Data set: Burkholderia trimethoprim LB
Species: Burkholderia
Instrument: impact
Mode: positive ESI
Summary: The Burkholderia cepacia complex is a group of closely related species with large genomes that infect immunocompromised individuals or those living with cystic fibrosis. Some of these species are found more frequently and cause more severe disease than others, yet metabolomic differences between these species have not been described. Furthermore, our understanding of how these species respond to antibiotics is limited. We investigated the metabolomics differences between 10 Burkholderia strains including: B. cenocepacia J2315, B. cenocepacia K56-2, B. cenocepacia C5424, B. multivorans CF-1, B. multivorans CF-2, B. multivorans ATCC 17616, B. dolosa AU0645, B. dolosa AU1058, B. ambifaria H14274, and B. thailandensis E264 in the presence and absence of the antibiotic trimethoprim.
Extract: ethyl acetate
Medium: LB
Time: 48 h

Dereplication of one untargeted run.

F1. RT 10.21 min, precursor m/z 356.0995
155.0601:6[C10H7N2+] 183.0546:8[C11H7N2O+] 211.0506:12[C12H7N2O2+] 255.0898:6 281.0955:6 282.1019:62[C19H12N3+ (C2H2O3 lost)] 283.1049:12 284.0812:5[C18H10N3O+ (C3H4O2 lost)] 310.0970:100[C20H12N3O+ (CH2O2 lost)] 311.0998:25 328.1069:5[C20H14N3O2+ (CO lost)] 338.0907:17[C21H12N3O2+ (H2O lost)] 339.0939:4 356.1021:62[C21H14N3O3+ (precursor)]
-> Ion C21H14N3O3+, likely [M+H]+ of C21H13N3O3; structure open. Confidence 0.99.
Possible structures for C21H13N3O3 [M+H]+ (probability): 0.43 Pityriacitrin B, O=C(O)c1cc2c([nH]c3ccccc32)c(C(=O)c2c[nH]c3ccccc23)n1; 0.10 O=C(O)c1cc2c([nH]c3ccccc32)c(=O)c(-c2c[nH]c3ccccc23)n1; 0.47 none of these

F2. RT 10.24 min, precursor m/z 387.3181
70.0655:48[C4H8N+] 91.0547:4[C7H7+] 97.0754:8[C5H9N2+] 113.0698:6 115.0867:100[C5H11N2O+] 116.0705:31[C5H10NO2+] 119.0490:53 120.0523:4 133.0980:5[C5H13N2O2+] 267.1238:7 351.3009:16[C21H39N2O2+ (2 H2O lost)] 369.3116:32[C21H41N2O3+ (H2O lost)] 370.3125:8 387.3213:75[C21H43N2O4+ (precursor)]
-> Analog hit: FA 16:1 amide of ornithine | [M+H]+ | delta +18.0106 | +H2O. Ion formula C21H43N2O4+. Treat the relationship as a lead only.

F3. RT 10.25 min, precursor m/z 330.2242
81.0705:5 84.0443:100[C4H6NO+] 85.0478:4 85.1005:4 95.0856:12[C7H11+] 102.0548:31[C4H8NO2+] 109.1003:4[C8H13+] 130.0493:56[C5H8NO3+] 131.0535:4 144.0444:3 148.0603:38[C5H10NO4+] 149.0635:3 183.1739:4 330.2261:3[C17H32NO5+ (precursor)]
-> [M+H]+, C17H31NO5, CCCCCCCCCCCC(=O)NC(CCC(=O)O)C(=O)O, glutamate dodecanoic acid [level 2] Branching and double-bond position are not determined by this spectrum.

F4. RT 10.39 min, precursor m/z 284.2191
69.0700:10[C5H9+] 79.0545:9[C6H7+] 81.0700:14[C6H9+] 83.0856:10[C6H11+] 86.0967:98[C5H12N+] 93.0700:14[C7H9+] 95.0855:25[C7H11+] 107.0855:10[C8H11+] 109.1018:11[C8H13+] 132.1017:100[C6H14NO2+] 135.1171:12[C10H15+] 238.2164:8[C15H28NO+ (CH2O2 lost)] 238.2530:78 239.2559:20
-> Ion C16H30NO3+, likely [M+H]+ of C16H29NO3; structure open. Class: Carboxylic acids and derivatives. Confidence 0.96.

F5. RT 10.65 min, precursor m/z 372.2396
105.0699:3[C8H9+] 356.2119:12[C24H26N3+ (CH4 lost)] 357.2191:4[C24H27N3+•] 372.2432:100[C25H30N3+ (precursor)]
-> Ion formula C25H30N3+; adduct and structure open. Confidence 1.00.

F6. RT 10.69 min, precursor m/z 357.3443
69.0701:5[C5H9+] 83.0855:5[C6H11+] 86.0963:88[C5H12N+] 87.0994:7 97.1004:8[C7H13+] 103.1226:7[C5H15N2+] 112.0753:10[C6H10NO+] 119.0487:24 322.3070:6 339.3381:5[C21H43N2O+ (H2O lost)] 357.3472:100[C21H45N2O2+ (precursor)]
-> Ion C21H45N2O2+, likely [M+H]+ of C21H44N2O2; structure open. Class: Fatty Acyls. Confidence 0.98.
Possible structures for C21H44N2O2 [M+H]+ (probability): 0.22 CCCCCCCCCCCCCC(O)CC(=O)NCCCCCN (in silico); 0.78 none of these

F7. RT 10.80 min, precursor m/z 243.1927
67.0542:12[C5H7+] 81.0699:34[C6H9+] 83.0858:16[C6H11+] 95.0858:100[C7H11+] 96.0889:9 97.1008:8[C7H13+] 109.1009:54[C8H13+] 120.0811:13 123.1171:12[C9H15+] 165.1635:56[C12H21+ (C2H6O3 lost)] 166.1667:7 183.1738:86[C12H23O+ (C2H4O2 lost)] 184.1782:10 189.1622:8
-> Formula C14H26O3 ([M+H]+), rings plus double bonds: 2. No structure assigned.

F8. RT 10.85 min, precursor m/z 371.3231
83.0854:6[C6H11+] 86.0965:91[C5H12N+] 112.0754:9[C6H10NO+] 128.1066:77[C7H14NO+] 129.1022:42[C6H13N2O+] 145.1331:93[C7H17N2O+] 146.1364:7 171.1124:22[C8H15N2O2+] 175.0146:10 294.2789:7[C19H36NO+ (C2H7NO2 lost)] 315.1331:6 353.3152:61[C21H41N2O2+ (H2O lost)] 354.3187:16 371.3263:100[C21H43N2O3+ (precursor)]
-> Ion formula C21H43N2O3+; adduct and structure open. Confidence 1.00.

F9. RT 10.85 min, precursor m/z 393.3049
120.0804:7[C8H10N+] 167.1144:11[C7H16N2NaO+] 393.3083:100[C21H42N2NaO3+ (precursor)]
-> Ion C21H42N2NaO3+, likely [M+Na]+ of C21H42N2O3; structure open. Another ion of the same compound would help confirm this. Confidence 0.93.

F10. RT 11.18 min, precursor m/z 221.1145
95.0494:9[C6H7O+] 109.0277:5[C6H5O2+] 111.0430:6[C6H7O2+] 125.0600:7[C7H9O2+ (C6H8O lost)] 137.0594:35[C8H9O2+ (C5H8O lost)] 165.0547:20[C9H9O3+ (C4H8 lost)] 193.1222:16[C12H17O2+ (CO lost)] 221.1167:100[C13H17O3+ (precursor)]
-> Ion C13H17O3+, likely [M+H]+ of C13H16O3; structure open. Confidence 0.91.
Possible structures for C13H16O3 [M+H]+ (probability): 0.20 8-methoxy-2,2-dimethyl-3,4-dihydrochromene-6-carbaldehyde, COc1cc(C=O)cc2c1OC(C)(C)CC2; 0.04 7-methoxy-2,2-dimethyl-3,4-dihydrochromene-6-carbaldehyde, COc1cc2c(cc1C=O)CCC(C)(C)O2; 0.03 2-hydroxy-4-methoxy-5-(2-methylbut-3-en-2-yl)benzaldehyde, C=CC(C)(C)c1cc(C=O)c(O)cc1OC; 0.73 none of these

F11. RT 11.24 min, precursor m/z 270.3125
130.1591:4[C8H20N+] 156.1744:3[C10H22N+] 158.1900:29[C10H24N+] 159.1944:4 186.2219:3[C12H28N+ (C6H12 lost)] 226.2528:6[C15H32N+ (C3H8 lost)] 270.3148:100[C18H40N+ (precursor)]
-> Ion formula C18H40N+; adduct and structure open. Class: Organonitrogen compounds. Confidence 1.00.

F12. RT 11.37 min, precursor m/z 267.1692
80.9736:2 98.9840:100[H4O4P+] 155.0466:13[C4H12O4P+] 211.1080:3
-> Tributyl phosphate, CCCCOP(=O)(OCCCC)OCCCC; C12H27O4P, [M+H]+. No standard was run. Class: Organic phosphoric acids and derivatives. Confidence 0.92.
Possible structures for C12H27O4P [M+H]+ (probability): 0.92 Tributyl phosphate, CCCCOP(=O)(OCCCC)OCCCC; 0.08 none of these

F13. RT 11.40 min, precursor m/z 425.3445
70.0657:12[C4H8N+] 112.0866:10[C5H10N3+] 114.1017:4[C5H12N3+] 115.0868:6[C5H11N2O+] 116.0701:21[C5H10NO2+] 130.0971:5[C5H12N3O+] 158.0918:20[C6H12N3O2+] 175.1185:24[C6H15N4O2+] 366.3005:5[C22H40NO3+ (CH5N3 lost)] 425.3475:100[C23H45N4O3+ (precursor)]
-> Ion C23H45N4O3+, likely [M+H]+ of C23H44N4O3; structure open. Class: Carboxylic acids and derivatives. Confidence 0.99.

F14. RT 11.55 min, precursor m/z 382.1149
84.0813:11 86.0961:5 120.0444:3 130.0289:14 130.0860:3 148.0385:3 233.0713:2 234.0790:10 235.0851:8[C15H11N2O+] 336.1138:9[C22H14N3O+ (CH2O2 lost)] 364.1076:100[C23H14N3O2+ (H2O lost)] 365.1106:21 382.1180:84[C23H16N3O3+ (precursor)]
-> Ion C23H16N3O3+, likely [M+H]+ of C23H15N3O3; structure open. Confidence 0.90.

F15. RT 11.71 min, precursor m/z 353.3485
69.0703:3[C5H9+] 81.0701:3[C6H9+] 83.0855:3[C6H11+] 86.0965:81[C5H12N+] 87.0999:5 93.0696:2[C7H9+] 95.0855:4[C7H11+] 97.1007:2[C7H13+] 103.1230:5[C5H15N2+] 109.1010:2[C8H13+] 121.1010:2[C9H13+] 135.1166:2[C10H15+] 336.3257:4[C22H42NO+ (NH3 lost)] 353.3521:100[C22H45N2O+ (precursor)]
-> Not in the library, but it fragments like FA 17:1 amide of putrescine offset by +14.0157 = +CH2. Ion C22H45N2O+, neutral C22H44N2O. Most simply one more CH2 (methylated form or homolog), position undetermined. Treat the relationship as a lead only.

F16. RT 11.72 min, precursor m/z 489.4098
83.0855:9[C6H11+] 97.1011:8[C7H13+] 111.0803:7[C7H11O+] 111.1164:7[C8H15+] 121.1006:10[C9H13+] 135.1169:12[C10H15+] 149.1323:7[C11H17+] 153.1272:7[C10H17O+] 191.1789:42[C14H23+] 209.1896:70[C14H25O+] 210.1933:9 227.1998:100[C14H27O2+] 228.2026:13 245.2103:9[C14H29O3+]
-> Ion formula C28H57O6+; adduct and structure open. Class: Fatty Acyls. Confidence 1.00.

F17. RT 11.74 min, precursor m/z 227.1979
79.0542:23[C6H7+] 81.0700:33[C6H9+] 83.0856:42[C6H11+] 93.0699:38[C7H9+] 95.0857:34[C7H11+] 97.0646:32[C6H9O+] 97.1009:41[C7H13+] 107.0857:24[C8H11+] 109.1006:27[C8H13+] 121.1009:34[C9H13+] 135.1164:43 139.1115:23[C9H15O+ (C5H12O lost)] 191.1787:100[C14H23+ (2 H2O lost)] 209.1897:55[C14H25O+ (H2O lost)]
-> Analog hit: 3-hydroxylauric acid | CCCCCCCCCC(O)CC(=O)O | [M+H-H2O]+ | delta +28.0313 | +C2H4. Ion formula C14H27O2+. Most simply C2H4 more (chain two carbons longer, or two methyls), position undetermined. The formula is firmer than the structure. May be an in-source fragment of F16.

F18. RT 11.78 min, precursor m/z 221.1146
91.0543:6[C7H7+] 105.0698:9[C8H9+] 133.1017:13[C10H13+ (C3H4O3 lost)] 137.0593:33[C8H9O2+ (C5H8O lost)] 146.0721:7[C10H10O+•] 161.0962:41[C11H13O+ (C2H4O2 lost)] 162.0995:6 165.0543:36[C9H9O3+ (C4H8 lost)] 175.1109:6[C12H15O+ (CH2O2 lost)] 179.1064:28[C11H15O2+ (C2H2O lost)] 181.0528:5 193.1233:7 199.0619:5 221.1170:100[C13H17O3+ (precursor)]
-> Ion C13H17O3+, likely [M+H]+ of C13H16O3; structure open. Confidence 0.79.
Possible structures for C13H16O3 [M+H]+ (probability): 0.29 CC(=O)C=CC12OC1(C)C=CC(=O)C2(C)C; 0.05 7-tert-butyl-1-oxaspiro[4.5]deca-6,9-diene-2,8-dione, CC(C)(C)C1=CC2(C=CC1=O)CCC(=O)O2; 0.66 none of these

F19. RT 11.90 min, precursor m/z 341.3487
69.0697:2[C5H9+] 71.0859:2[C5H11+] 85.1015:3[C6H13+] 86.0965:84[C5H12N+] 87.0998:4 95.0856:4[C7H11+] 103.1231:3[C5H15N2+] 109.1007:2 256.2626:3[C16H34NO+ (C5H11N lost)] 324.3256:5[C21H42NO+ (NH3 lost)] 341.3519:100[C21H45N2O+ (precursor)]
-> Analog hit: a known compound | CCCCCCCCCC(=O)NCCCCCN | [M+H]+ | delta +84.0939 | +C6H12. That gives C21H44N2O ([M+H]+). Reads as C6H12 more (longer chain).

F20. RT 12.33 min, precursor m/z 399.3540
72.0442:5[C3H6NO+] 83.0855:6[C6H11+] 86.0964:81[C5H12N+] 87.0998:5 112.0758:10[C6H10NO+] 119.0490:7[C8H7O+] 128.1065:70[C7H14NO+] 129.1024:41[C6H13N2O+] 145.1333:85[C7H17N2O+] 146.1371:6 171.1131:18[C8H15N2O2+] 381.3470:44[C23H45N2O2+ (H2O lost)] 382.3507:7 399.3580:100[C23H47N2O3+ (precursor)]
-> Ion C23H47N2O3+, likely [M+H]+ of C23H46N2O3; structure open. Confidence 0.99.
Possible structures for C23H46N2O3 [M+H]+ (probability): 0.11 CCCCCCCCCCCCCCC(O)C(=O)NCCCCCNC(C)=O (in silico); 0.07 CCCCCCCCCCCCCC(O)CC(=O)NCCCCCNC(C)=O (in silico); 0.82 none of these

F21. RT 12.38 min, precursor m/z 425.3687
81.0701:5[C6H9+] 84.0810:84[C5H10N+] 85.0843:5 95.0853:4[C7H11+] 97.1003:4[C7H13+] 129.1019:28[C6H13N2O+] 130.0858:51[C6H12NO2+] 147.1120:10[C6H15N2O2+] 177.1618:5 195.1745:8[C13H23O+] 213.1843:18[C13H25O2+] 425.3731:100[C25H49N2O3+ (precursor)]
-> Ion C25H49N2O3+, likely [M+H]+ of C25H48N2O3; structure open. Class: Carboxylic acids and derivatives. Confidence 0.97.

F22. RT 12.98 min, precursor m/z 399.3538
69.0703:5[C5H9+] 72.0446:3[C3H6NO+] 86.0964:69[C5H12N+] 112.0756:4[C6H10NO+] 114.0908:4[C6H12NO+] 128.1064:52[C7H14NO+] 129.1024:17[C6H13N2O+] 145.1330:59[C7H17N2O+] 146.1369:4 171.1129:7[C8H15N2O2+] 340.3213:5[C21H42NO2+ (C2H5NO lost)] 357.3471:5[C21H45N2O2+ (C2H2O lost)] 381.3466:10[C23H45N2O2+ (H2O lost)] 399.3571:100[C23H47N2O3+ (precursor)]
-> Ion C23H47N2O3+, likely [M+H]+ of C23H46N2O3; structure open. Confidence 0.99.
Possible structures for C23H46N2O3 [M+H]+ (probability): 0.11 CCCCCCCCCCCCCCC(O)C(=O)NCCCCCNC(C)=O (in silico); 0.07 CCCCCCCCCCCCCC(O)CC(=O)NCCCCCNC(C)=O (in silico); 0.82 none of these

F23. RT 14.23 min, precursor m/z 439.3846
86.0964:50[C5H12N+] 95.0856:4[C7H11+] 128.1061:41[C7H14NO+] 129.1028:12[C6H13N2O+] 145.1329:65[C7H17N2O+] 421.3781:6[C26H49N2O2+ (H2O lost)] 439.3874:100[C26H51N2O3+ (precursor)]
-> Ion formula C26H51N2O3+; adduct and structure open. Confidence 0.92.

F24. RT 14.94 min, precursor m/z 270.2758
71.0853:1[C5H11+] 81.0697:1[C6H9+] 83.0858:1[C6H11+] 85.1011:1[C6H13+] 86.0603:1[C4H8NO+] 88.0756:4[C4H10NO+] 102.0909:10[C5H12NO+] 103.0947:1 116.1067:5[C6H14NO+] 130.1226:2[C7H16NO+] 144.1387:1[C8H18NO+] 158.1533:1[C9H20NO+] 252.2688:1[C17H34N+ (H2O lost)] 270.2782:100[C17H36NO+ (precursor)]
-> Ion C17H36NO+, likely [M+H]+ of C17H35NO; structure open. Class: Fatty Acyls. Confidence 0.99.

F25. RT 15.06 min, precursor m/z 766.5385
126.0545:16[C6H8NO2+] 129.0548:11[C6H9O3+] 137.1318:8[C10H17+] 163.1477:14[C12H19+] 168.0646:14[C8H10NO3+] 186.0757:10[C8H12NO4+] 191.1784:13[C14H23+] 204.0861:57[C8H14NO5+] 222.0966:78[C8H16NO6+] 223.1003:9 246.0975:19[C10H16NO6+] 264.1079:26[C10H18NO7+] 748.5363:16[C43H74NO9+ (H2O lost)] 766.5453:100[C43H76NO10+ (precursor)]
-> Ion C43H76NO10+, likely [M+H]+ of C43H75NO10; structure open. Class: Prenol lipids. Confidence 0.96.

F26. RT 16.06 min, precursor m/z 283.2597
69.0700:58[C5H9+] 81.0697:65[C6H9+] 83.0857:100[C6H11+] 88.0756:85 93.0700:68[C7H9+] 95.0855:73[C7H11+] 97.0641:62[C6H9O+] 97.1016:79[C7H13+] 102.0915:58 107.0854:60[C8H11+] 121.1009:59[C9H13+] 135.1170:51[C10H15+] 247.2417:87[C18H31+ (2 H2O lost)] 265.2510:78[C18H33O+ (H2O lost)]
-> Ion formula C18H35O2+; adduct and structure open. Confidence 1.00.

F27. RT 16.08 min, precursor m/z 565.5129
81.0693:13[C6H9+] 83.0855:18[C6H11+] 95.0853:24[C7H11+] 97.1007:13[C7H13+] 109.1009:19[C8H13+] 121.1008:17[C9H13+] 135.1159:15[C10H15+] 149.1319:19[C11H17+] 247.2408:21[C18H31+] 265.2519:100[C18H33O+] 266.2547:20 283.2619:65[C18H35O2+] 284.2661:12 284.2920:12
-> Ion formula C36H69O4+; adduct and structure open. Class: Fatty Acyls. Confidence 1.00.

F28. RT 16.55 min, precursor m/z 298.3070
85.1018:1[C6H13+] 88.0758:4[C4H10NO+] 95.0851:1[C7H11+] 102.0912:10[C5H12NO+] 103.0944:1 116.1064:6[C6H14NO+] 130.1229:1[C7H16NO+] 144.1387:1[C8H18NO+] 280.2990:1[C19H38N+ (H2O lost)] 298.3093:100[C19H40NO+ (precursor)]
-> Ion C19H40NO+, likely [M+H]+ of C19H39NO; structure open. Class: Fatty Acyls. Confidence 0.98.

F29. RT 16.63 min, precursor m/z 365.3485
82.0650:13[C5H8N+] 95.0859:4 99.0913:100[C5H11N2+] 100.0946:6 365.3516:66[C23H45N2O+ (precursor)]
-> Ion formula C23H45N2O+; adduct and structure open. Confidence 0.99.

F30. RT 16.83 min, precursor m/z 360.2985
69.0700:3[C5H9+] 71.0854:1[C5H11+] 74.0600:1[C3H8NO+] 85.1012:1[C6H13+] 86.0967:4[C5H12N+] 88.0756:5[C4H10NO+] 95.0853:1[C7H11+] 102.0915:4[C5H12NO+] 116.1066:1[C6H14NO+] 122.0728:2[C5H13ClN+] 192.1145:2[C9H19ClNO+] 256.2633:25[C16H34NO+] 257.2666:4 360.3022:100[C21H43ClNO+ (precursor)]
-> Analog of amylamine-C16:0 (CCCCCCCCCCCCCCCC(=O)NCCCCC); mass difference +33.9610, +Cl -H. Formula C21H42ClNO, [M+H]+. Likely change: a chlorinated form. The link is tentative.

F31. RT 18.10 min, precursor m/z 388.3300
69.0700:2[C5H9+] 83.0855:1[C6H11+] 85.1013:1[C6H13+] 86.0962:4[C5H12N+] 88.0756:4[C4H10NO+] 95.0853:1[C7H11+] 102.0911:3[C5H12NO+] 122.0723:2[C5H13ClN+] 178.0980:1 192.1145:2[C9H19ClNO+] 206.1301:1[C10H21ClNO+] 284.2940:23[C18H38NO+] 285.2981:4 388.3330:100[C23H47ClNO+ (precursor)]
-> Ion formula C23H47ClNO+; adduct and structure open. Class: Fatty Acyls. Confidence 0.98.

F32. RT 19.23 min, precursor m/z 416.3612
69.0701:4[C5H9+] 85.1025:3 86.0965:5[C5H12N+] 88.0760:4[C4H10NO+] 95.0859:2[C7H11+] 102.0909:3[C5H12NO+] 122.0730:3[C5H13ClN+] 192.1147:3[C9H19ClNO+] 312.3266:20[C20H42NO+] 313.3282:5 416.3652:100[C25H51ClNO+ (precursor)]
-> Ion C25H51ClNO+, likely [M+H]+ of C25H50ClNO; structure open. Class: Fatty Acyls. Confidence 0.96.
Possible structures for C25H50ClNO [M+H]+ (probability): 0.21 CCCCCCCCCCCCCCCCCCCC(=O)NCCCCCCl (in silico); 0.79 none of these

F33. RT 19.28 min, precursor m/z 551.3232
147.1167:7[C11H15+] 251.0465:13[C12H12O4P+] 327.0786:100[C18H16O4P+] 328.0819:17 383.1411:88[C22H24O4P+] 384.1448:20 439.2039:44[C26H32O4P+] 440.2065:11 495.2653:47[C30H40O4P+ (C4H8 lost)] 496.2683:14 551.3292:72[C34H48O4P+ (precursor)]
-> Ion formula C34H48O4P+; adduct and structure open. Class: Organic phosphoric acids and derivatives. Confidence 0.99.

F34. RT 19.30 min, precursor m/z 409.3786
81.0700:55[C6H9+] 95.0856:57[C7H11+] 107.0857:31[C8H11+] 109.1010:59[C8H13+] 119.0855:21[C9H11+] 121.1009:36[C9H13+] 123.1166:34[C9H15+] 135.1166:24[C10H15+] 137.1327:31[C10H17+] 147.1164:19[C11H15+] 149.1324:25[C11H17+] 161.1321:18[C12H17+] 203.1795:19[C15H23+] 409.3829:100[C30H49+ (precursor)]
-> Ion formula C30H49+; adduct and structure open. Confidence 1.00.
